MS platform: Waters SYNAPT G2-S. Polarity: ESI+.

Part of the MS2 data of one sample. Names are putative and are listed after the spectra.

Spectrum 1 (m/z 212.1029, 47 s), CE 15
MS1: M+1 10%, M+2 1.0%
109.076:17[C6H9N2+] 109.096:2 124.087:100[C6H10N3+] 125.091:9 135.056:2 148.085:4 166.097:2 170.091:6[C7H12N3O2+] 170.095:2
Spectrum 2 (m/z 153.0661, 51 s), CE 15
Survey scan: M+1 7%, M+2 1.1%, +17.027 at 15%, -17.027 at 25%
108.045:43[C6H6NO+] 109.075:3[C6H9N2+] 110.061:38[C6H8NO+] 111.859:3 115.029:3 118.032:4 118.042:4 122.024:10[C6H4NO2+] 122.839:5 125.962:3 126.046:5 127.934:3 129.067:3 129.077:4 130.067:10 135.056:3[C7H7N2O+] 136.039:30[C7H6NO2+] 136.043:9 137.045:3 137.914:3 141.063:3 153.066:100[precursor]
Spectrum 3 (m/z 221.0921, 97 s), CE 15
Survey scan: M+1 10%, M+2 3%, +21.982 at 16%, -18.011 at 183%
103.055:9[C8H7+] 104.049:9[C7H6N+] 117.062:3 129.054:2 130.066:100[C9H8N+] 131.069:5 132.044:51[C8H6NO+] 133.045:3 134.055:4 147.067:3 157.076:18[C10H9N2+] 158.060:29[C10H8NO+] 158.077:5 159.064:4 175.086:5[C10H11N2O+] 176.091:2 198.031:2 205.105:3
Spectrum 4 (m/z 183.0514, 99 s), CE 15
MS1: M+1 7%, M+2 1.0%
116.929:3 118.876:3 123.054:3 124.015:3 124.038:3 126.031:46[C4H4N3O2+] 128.046:2 132.060:2 132.901:2 136.077:3 137.043:3 138.032:2 143.074:2 150.983:2 151.025:2 152.009:33 155.056:100[C5H7N4O2+] 156.061:9 157.057:3 157.077:4 158.962:3 183.052:49[precursor]
Spectrum 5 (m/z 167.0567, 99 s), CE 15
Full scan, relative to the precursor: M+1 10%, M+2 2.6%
100.078:6 103.053:3 103.057:3 107.037:3 107.061:2 109.080:5 117.057:6 120.082:9 121.074:2 122.975:6 124.051:100[C5H6N3O+] 125.058:4 134.040:5 135.033:4 136.896:3 148.039:3 149.047:6[C6H5N4O+] 150.027:15 150.031:28[C6H4N3O2+] 152.010:4 157.824:4 167.056:14[precursor]
Spectrum 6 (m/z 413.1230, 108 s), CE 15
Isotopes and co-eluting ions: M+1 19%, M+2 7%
119.036:7[C5H3N4+] 130.050:8[C5H8NO3+] 136.062:100 137.063:6 162.024:4[C5H8NO3S+] 172.042:5[C7H10NO2S+]
Spectrum 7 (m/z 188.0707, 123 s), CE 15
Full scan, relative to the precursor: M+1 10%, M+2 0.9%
115.054:44[C9H7+] 116.050:54[C8H6N+] 116.061:12 117.057:17 117.070:9[C9H9+] 118.066:100[C8H8N+] 119.069:8 127.055:6[C10H7+] 128.050:4 141.060:2 142.066:21[C10H8N+] 143.074:56 144.045:82[C9H6NO+] 144.080:31[C10H10N+] 145.048:7 145.083:2 146.060:27[C9H8NO+] 147.064:4 162.056:18[C9H8NO2+] 170.060:10[C11H8NO+]
Spectrum 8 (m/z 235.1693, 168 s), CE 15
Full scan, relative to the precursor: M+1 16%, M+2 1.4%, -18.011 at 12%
106.074:14 107.049:100[C7H7O+] 108.049:9 111.005:10 111.872:12 117.073:12 119.084:18[C9H11+] 121.063:14 131.053:11 131.086:23[C10H11+] 133.100:10[C10H13+] 135.042:10 135.117:14[C10H15+] 143.085:11 147.082:15[C10H11O+] 151.164:11 159.117:14[C12H15+] 159.178:10 177.129:56[C12H17O+] 189.125:16 203.929:13 221.214:9

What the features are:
1 (212.1029): C9H14N3O3+; most likely C9H13N3O3 as [M+H]+. No structure assigned. Likely class: Carboxylic acids and derivatives.
Candidates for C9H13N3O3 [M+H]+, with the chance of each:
- N-Acetyl-1-methyl-histidine, CC(=O)NC(Cc1cn(C)cn1)C(=O)O (31%)
- something else (69%)
2 (153.0661): Ion formula C7H9N2O2+; adduct and structure open.
Candidates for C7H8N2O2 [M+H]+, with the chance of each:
- N1-Methyl-2-pyridone-5-carboxamide, Cn1cc(C(N)=O)ccc1=O (9%)
- 4-methyl-6-oxo-1H-pyridine-3-carboxamide, Cc1cc(=O)[nH]cc1C(N)=O (4%)
- something else (87%)
3 (221.0921): C11H13N2O3+; most likely C11H12N2O3 as [M+H]+. No structure assigned. Confidence 0.96.
Candidates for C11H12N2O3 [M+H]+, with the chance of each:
- Oxindolylalanine, NC(CC1C(=O)Nc2ccccc21)C(=O)O (39%)
- 2-amino-3-(3-hydroxyindol-3-yl)propanoic acid, NC(CC1(O)C=Nc2ccccc21)C(=O)O (5%)
- 2-(3-amino-2-oxo-3,4-dihydro-1H-quinolin-4-yl)acetic acid, NC1C(=O)Nc2ccccc2C1CC(=O)O (4%)
- NC1CC2(O)C(O)c3ccccc3N2C1=O (in silico) (3%)
- something else (49%)
4 (183.0514): C6H7N4O3+; most likely C6H6N4O3 as [M+H]+. No structure assigned.
Candidates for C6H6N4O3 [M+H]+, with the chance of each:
- 1-methyluric acid, Cn1c(=O)[nH]c2[nH]c(=O)[nH]c2c1=O (36%)
- 3-methyl-4,9-dihydropurine-2,6,8-trione, CN1C(=O)NC(=O)C2=NC(=O)NC21 (28%)
- CN1C(=O)NC(=N)C(=NC=O)C1=O (17%)
- 2-methoxy-7,9-dihydro-1H-purine-6,8-dione, COc1nc2[nH]c(=O)[nH]c2c(=O)[nH]1 (8%)
- something else (11%)
5 (167.0567): C6H7N4O2+; most likely C6H6N4O2 as [M+H]+. No structure assigned. Confidence 0.93.
Candidates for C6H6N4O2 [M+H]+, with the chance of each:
- 7-methylxanthine, Cn1cnc2nc(O)nc(O)c21 (46%)
- 3-Methylxanthine, Cn1c(=O)[nH]c(=O)c2[nH]cnc21 (7%)
- 9-Methylxanthine, Cn1cnc2c(=O)[nH]c(=O)[nH]c21 (4%)
- something else (43%)
6 (413.1230): C15H21N6O6S+; most likely C15H20N6O6S as [M+H]+. No structure assigned. Confidence 0.96.
Candidates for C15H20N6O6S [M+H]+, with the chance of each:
- CC(=O)NC(CSCC1OC(n2cnc3c(N)ncnc32)C(O)C1O)C(=O)O (in silico) (22%)
- something else (78%)
7 (188.0707): Ion formula C11H10NO2+; adduct and structure open. Likely class: Indoles and derivatives.
8 (235.1693): Ion formula C15H23O2+; adduct and structure open.
Candidates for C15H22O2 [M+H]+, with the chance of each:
- Curcumenone, CC(=O)CCC1C2CC(=C(C)C)C(=O)CC12C (10%)
- Rulepidol, CC1CC(O)CC2=CC(=O)C3C(C3(C)C)C21C (7%)
- something else (83%)
